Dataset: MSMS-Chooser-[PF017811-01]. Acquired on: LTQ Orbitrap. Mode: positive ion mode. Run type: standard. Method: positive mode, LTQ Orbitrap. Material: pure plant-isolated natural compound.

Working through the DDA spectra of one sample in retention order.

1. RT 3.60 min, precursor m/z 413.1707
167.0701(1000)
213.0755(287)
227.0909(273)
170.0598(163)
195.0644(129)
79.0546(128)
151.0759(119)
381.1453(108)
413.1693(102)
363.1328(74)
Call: Ion C22H25N2O6+, likely [M+H]+ of C22H24N2O6; structure open. (p = 0.85).
Assigned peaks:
- 79.0546 = C6H7+
- 151.0759 = C9H11O2+
- 167.0701 = C9H11O3+
- 170.0598 = C11H8NO+
- 195.0644 = C10H11O4+
- 213.0755 = C10H13O5+
- 227.0909 = C11H15O5+
- 363.1328 = C21H19N2O4+
- 381.1453 = C21H21N2O5+
- 413.1693 = C22H25N2O6+ (precursor)

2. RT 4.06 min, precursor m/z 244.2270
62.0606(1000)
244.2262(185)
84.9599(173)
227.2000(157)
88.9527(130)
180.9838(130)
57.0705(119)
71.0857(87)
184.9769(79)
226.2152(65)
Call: [M+H]+ of NAE 12:0, C14H29NO2 (rule-based lipid annotation). Branching and the place of the chain on the backbone are not determined.
Assigned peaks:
- 57.0705 = C4H9+
- 62.0606 = C2H8NO+
- 71.0857 = C5H11+
- 227.2000 = C14H27O2+
- 244.2262 = C14H30NO2+ (precursor)

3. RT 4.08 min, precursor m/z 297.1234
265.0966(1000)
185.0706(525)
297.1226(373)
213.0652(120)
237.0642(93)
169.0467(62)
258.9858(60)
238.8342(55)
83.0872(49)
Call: Ion C17H17N2O3+, likely [M+H]+ of C17H16N2O3; structure open. Class: Harmala alkaloids. (p = 0.97).
Assigned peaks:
- 185.0706 = C11H9N2O+
- 213.0652 = C12H9N2O2+
- 265.0966 = C16H13N2O2+
- 297.1226 = C17H17N2O3+ (precursor)
Ranked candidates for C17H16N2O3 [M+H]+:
- CCC(C(=O)OC)C(=O)c1nccc2c1[nH]c1ccccc12 (in silico) (9%)
- COC(=O)C(C)CC(=O)c1nccc2c1[nH]c1ccccc12 (in silico) (3%)
- COC(=O)CCCC(=O)c1nccc2c1[nH]c1ccccc12 (in silico) (3%)
- not listed (85%)

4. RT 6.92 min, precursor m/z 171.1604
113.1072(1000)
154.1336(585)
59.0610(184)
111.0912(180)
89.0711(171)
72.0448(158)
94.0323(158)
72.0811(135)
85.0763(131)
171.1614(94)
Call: Ion C8H19N4+, likely [M+H]+ of C8H18N4; structure open. (p = 0.85).
Assigned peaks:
- 59.0610 = C2H7N2+
- 72.0811 = C4H10N+
- 85.0763 = C4H9N2+
- 111.0912 = C6H11N2+
- 113.1072 = C6H13N2+
- 154.1336 = C8H16N3+
- 171.1614 = C8H19N4+ (precursor)

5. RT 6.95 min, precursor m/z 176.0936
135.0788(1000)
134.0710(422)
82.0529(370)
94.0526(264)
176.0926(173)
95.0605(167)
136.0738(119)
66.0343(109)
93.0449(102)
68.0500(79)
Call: Ion formula C8H10N5+; adduct and structure open. (p = 0.99).
Assigned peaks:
- 66.0343 = C4H4N+
- 68.0500 = C4H6N+
- 93.0449 = C5H5N2+
- 94.0526 = C5H6N2+•
- 95.0605 = C5H7N2+
- 134.0710 = C7H8N3+
- 135.0788 = C7H9N3+•
- 176.0926 = C8H10N5+ (precursor)

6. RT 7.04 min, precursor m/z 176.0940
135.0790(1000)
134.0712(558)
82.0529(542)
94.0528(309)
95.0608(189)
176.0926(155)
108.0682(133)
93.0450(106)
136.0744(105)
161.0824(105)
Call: Ion formula C8H10N5+; adduct and structure open. (p = 0.99).
Assigned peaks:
- 93.0450 = C5H5N2+
- 94.0528 = C5H6N2+•
- 95.0608 = C5H7N2+
- 108.0682 = C6H8N2+•
- 134.0712 = C7H8N3+
- 135.0790 = C7H9N3+•
- 176.0926 = C8H10N5+ (precursor)

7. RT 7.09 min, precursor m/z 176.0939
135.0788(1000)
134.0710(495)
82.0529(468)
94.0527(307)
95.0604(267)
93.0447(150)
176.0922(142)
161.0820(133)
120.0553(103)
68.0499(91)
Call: Ion formula C8H10N5+; adduct and structure open. (p = 0.99).
Assigned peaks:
- 68.0499 = C4H6N+
- 93.0447 = C5H5N2+
- 94.0527 = C5H6N2+•
- 95.0604 = C5H7N2+
- 120.0553 = C6H6N3+
- 134.0710 = C7H8N3+
- 135.0788 = C7H9N3+•
- 176.0922 = C8H10N5+ (precursor)

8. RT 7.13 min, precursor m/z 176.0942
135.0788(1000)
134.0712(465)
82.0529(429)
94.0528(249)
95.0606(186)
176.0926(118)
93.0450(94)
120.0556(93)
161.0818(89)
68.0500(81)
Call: Ion formula C8H10N5+; adduct and structure open. (p = 0.99).
Assigned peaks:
- 68.0500 = C4H6N+
- 93.0450 = C5H5N2+
- 94.0528 = C5H6N2+•
- 95.0606 = C5H7N2+
- 120.0556 = C6H6N3+
- 134.0712 = C7H8N3+
- 135.0788 = C7H9N3+•
- 176.0926 = C8H10N5+ (precursor)
